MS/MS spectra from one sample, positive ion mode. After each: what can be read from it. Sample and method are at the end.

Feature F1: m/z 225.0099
137.0116:27[C4H6KN2O+ (C3H4OS lost)] 146.9957:7[C5H4KN2O+ (C2H6OS lost)] 155.0220:11[C4H8KN2O2+ (C3H2S lost)] 165.0064:100[C5H6KN2O2+ (C2H4S lost)] 183.0169:17 188.0223:5 225.0098:6[C7H10KN2O2S+ precursor]
-> Ion formula probably C7H10KN2O2S+. Eluted at 0.3 min.

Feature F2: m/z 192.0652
120.0442:5[C7H6NO+ (C3H4O2 lost)] 146.0598:40[C9H8NO+ (CH2O2 lost)] 148.0391:16[C8H6NO2+ (C2H4O lost)] 174.0547:100[C10H8NO2+ (H2O lost)] 192.0652:39[C10H10NO3+ precursor]
-> C10H10NO3+; most likely C10H9NO3 as [M+H]+. No structure assigned. Eluted at 1.8 min.

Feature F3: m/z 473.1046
143.0309:3[C4H8NaO4+] 192.8403:3 200.9519:16[C2HO11+] 238.2321:4 336.1802:3 383.0697:5 437.0832:4 455.0939:28[C21H20NaO10+ (H2O lost)] 460.7231:4 467.3153:4 473.1040:100[C21H22NaO11+ precursor]
-> Ion formula C21H22NaO11+; adduct and structure open. Eluted at 1.9 min.
Ranked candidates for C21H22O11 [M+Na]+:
- O=C1c2c(cc(O)c(C3OC(CO)C(O)C(O)C3O)c2O)OC(c2ccc(O)cc2)C1O 0.11
- none of these 0.89

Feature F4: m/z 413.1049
181.0101:6[C6H6NaO5+] 185.0420:4[C6H10NaO5+] 203.0520:3[C6H12NaO6+] 207.0623:9[C9H12NaO4+] 233.0416:15[C10H10NaO5+ (C6H12O6 lost)] 251.0522:57[C10H12NaO6+ (C6H10O5 lost)] 255.0830:13[C10H16NaO6+ (C6H6O5 lost)] 301.1407:4 369.1152:11[C15H22NaO9+ (CO2 lost)] 413.1048:100[C16H22NaO11+ precursor]
-> C16H22O11, seen as [M+Na]+. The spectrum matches Secologanoside 7-methyl ester, C=CC1C(OC2OC(CO)C(O)C(O)C2O)OC=C(C(=O)O)C1CC(=O)O (MSI level 2). A positional isomer or stereoisomer could give the same spectrum. Compound class: Prenol lipids. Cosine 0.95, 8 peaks. Eluted at 2.0 min.

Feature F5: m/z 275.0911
107.0490:31[C7H7O+ hydroxybenzyl] 139.0387:100[C7H7O3+ (C8H8O2 lost)] 145.0645:5[C10H9O+ (C5H6O4 lost)] 149.0595:29[C9H9O2+ (C6H6O3 lost)] 191.0699:9[C11H11O3+ (C4H4O2 lost)] 275.0908:7[C15H15O5+ precursor]
-> Putatively Afzelechin (C15H14O5, [M+H]+): Oc1ccc(C2Oc3cc(O)cc(O)c3CC2O)cc1 A positional isomer or stereoisomer could give the same spectrum. Belongs to Flavonoids. Eluted at 2.6 min.

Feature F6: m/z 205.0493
84.9598:5 91.0540:3[C7H7+ (C4H2O4 lost)] 147.0439:15[C9H7O2+ (C2H2O2 lost)] 162.0311:7 175.0388:74[C10H7O3+ (CH2O lost)] 182.0659:3 190.0261:5 205.0494:100[C11H9O4+ precursor]
-> Ion formula C11H9O4+; adduct and structure open. Eluted at 2.6 min.

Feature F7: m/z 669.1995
215.0312:15[C10H8NaO4+] 243.0842:1 257.0415:1 287.0528:2[C13H12NaO6+] 315.1032:1 331.0997:12[C12H20NaO9+] 377.0844:3[C16H18NaO9+] 477.1573:17[C18H30NaO13+ (C10H8O4 lost)] 523.1410:5[C22H28NaO13+ (C6H10O4 lost)] 669.1995:100[C28H38NaO17+ precursor]
-> Putatively Haploperozide (C28H38O17, [M+Na]+): COc1cc2ccc(=O)oc2cc1OC1OC(COC2OC(C)C(O)C(O)C2O)C(O)C(O)C1OC1OC(C)C(O)C(O)C1O Stereochemistry is not determined. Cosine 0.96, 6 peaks. Eluted at 2.6 min.

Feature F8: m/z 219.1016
129.0698:12[C10H9+ (C3H6O3 lost)] 131.0854:18[C10H11+ (C3H4O3 lost)] 141.0699:12[C11H9+ (C2H6O3 lost)] 157.0646:15[C11H9O+ (C2H6O2 lost)] 158.0726:5 159.0804:21[C11H11O+ (C2H4O2 lost)] 169.0648:10[C12H9O+ (CH6O2 lost)] 170.0720:4 174.0674:32[C11H10O2+•] 175.0751:7[C11H11O2+ (C2H4O lost)] 186.0668:8 189.0908:94[C12H13O2+ (CH2O lost)] 191.1066:7[C12H15O2+ (CO lost)] 201.0908:34[C13H13O2+ (H2O lost)] 219.1014:100[C13H15O3+ precursor]
-> Ion formula C13H15O3+; adduct and structure open. Eluted at 2.8 min.

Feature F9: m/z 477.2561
84.0808:56[C5H10N+] 86.0964:5[C5H12N+] 102.0912:17[C5H12NO+] 112.0754:14[C6H10NO+] 119.1178:7[C5H15N2O+] 144.1020:13[C7H14NO2+] 161.1284:100[C7H17N2O2+] 171.1127:26[C8H15N2O2+] 203.1390:7[C9H19N2O3+] 211.1074:4[C10H15N2O3+] 229.1181:17[C10H17N2O4+] 239.1030:5[C11H15N2O4+] 245.1486:7[C11H21N2O4+] 271.1287:20[C12H19N2O5+] 275.1236:10[C11H19N2O6+] 289.1393:18[C12H21N2O6+ (C8H16N2O3 lost)] 317.1343:17[C13H21N2O7+ (C7H16N2O2 lost)] 399.2222:6[C18H31N4O6+ (C2H6O3 lost)] 417.2347:13[C18H33N4O7+ (C2H4O2 lost)] 459.2447:27[C20H35N4O8+ (H2O lost)]
-> C20H37N4O9+; most likely C20H36N4O9 as [M+H]+. No structure assigned. Class: Fatty Acyls. Eluted at 2.8 min.
Ranked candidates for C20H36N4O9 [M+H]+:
- arthrobactin, CC(=O)N(O)CCCCCNC(=O)CC(O)(CC(=O)NCCCCCN(O)C(C)=O)C(=O)O 0.33
- CC(=O)N(O)CCCCCNC(=O)CC(O)(CC(=O)O)C(=O)NCCCCCN(O)C(C)=O (in silico) 0.14
- none of these 0.53

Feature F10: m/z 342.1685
144.0807:9 145.0842:6 198.1116:2 237.0910:5[C16H13O2+ (C4H11NO2 lost)] 265.0856:38[C17H13O3+ (C3H11NO lost)] 282.0884:9[C17H14O4+•] 297.1118:57[C18H17O4+ (C2H7N lost)] 299.1273:9[C18H19O4+ (C2H5N lost)] 342.1672:100[C20H24NO4+ precursor]
-> Putatively Magnoflorine (C20H24NO4, [M]+): COc1ccc2c(c1O)-c1c(O)c(OC)cc3c1C(C2)[N+](C)(C)CC3 No standard was run, so an isomer is possible. Eluted at 2.9 min.

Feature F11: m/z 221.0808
90.9765:5 115.0541:2[C9H7+ (C3H6O4 lost)] 117.0697:4[C9H9+ (C3H4O4 lost)] 145.0646:23[C10H9O+ (C2H4O3 lost)] 147.0802:2[C10H11O+ (C2H2O3 lost)] 155.0601:2 161.0594:3[C10H9O2+ (C2H4O2 lost)] 163.0751:6[C10H11O2+ (C2H2O2 lost)] 173.0595:20[C11H9O2+ (CH4O2 lost)] 175.0753:2[C11H11O2+ (CH2O2 lost)] 179.0702:1[C10H11O3+ (C2H2O lost)] 189.0543:8[C11H9O3+ (CH4O lost)] 191.0699:18[C11H11O3+ (CH2O lost)] 203.0699:8[C12H11O3+ (H2O lost)] 221.0806:100[C12H13O4+ precursor]
-> Ion formula C12H13O4+; adduct and structure open. Class: Tetralins. Eluted at 2.9 min.

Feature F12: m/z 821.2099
227.0522:23[C8H12NaO6+] 308.0292:17[C15H9NaO6+•] 373.1100:73[C14H22NaO10+] 400.2625:5 494.8644:5 513.1063:6 537.9244:4 659.1575:35[C29H32NaO16+ (C6H10O5 lost)] 778.6022:6 821.2099:100[C35H42NaO21+ precursor]
-> C35H42NaO21+; most likely C35H42O21 as [M+Na]+. No structure assigned. Class: Flavonoids. Eluted at 2.9 min.
Ranked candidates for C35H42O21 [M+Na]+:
- CC(=O)OCC1OC(Oc2c(-c3ccc(O)cc3)oc3cc(OC4OC(CO)C(O)C(O)C4O)cc(O)c3c2=O)C(OC2OC(C)C(O)C(O)C2O)C(O)C1O 0.19
- CC(=O)OCC1OC(OC2C(Oc3c(-c4ccc(O)cc4)oc4cc(OC5OC(CO)C(O)C(O)C5O)cc(O)c4c3=O)OC(C)C(O)C2O)C(O)C(O)C1O (in silico) 0.04
- none of these 0.77

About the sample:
Mass spectrometer: Q Exactive
Treatment: post-column sodium acetate
Material: NIH natural product standard mixture
Data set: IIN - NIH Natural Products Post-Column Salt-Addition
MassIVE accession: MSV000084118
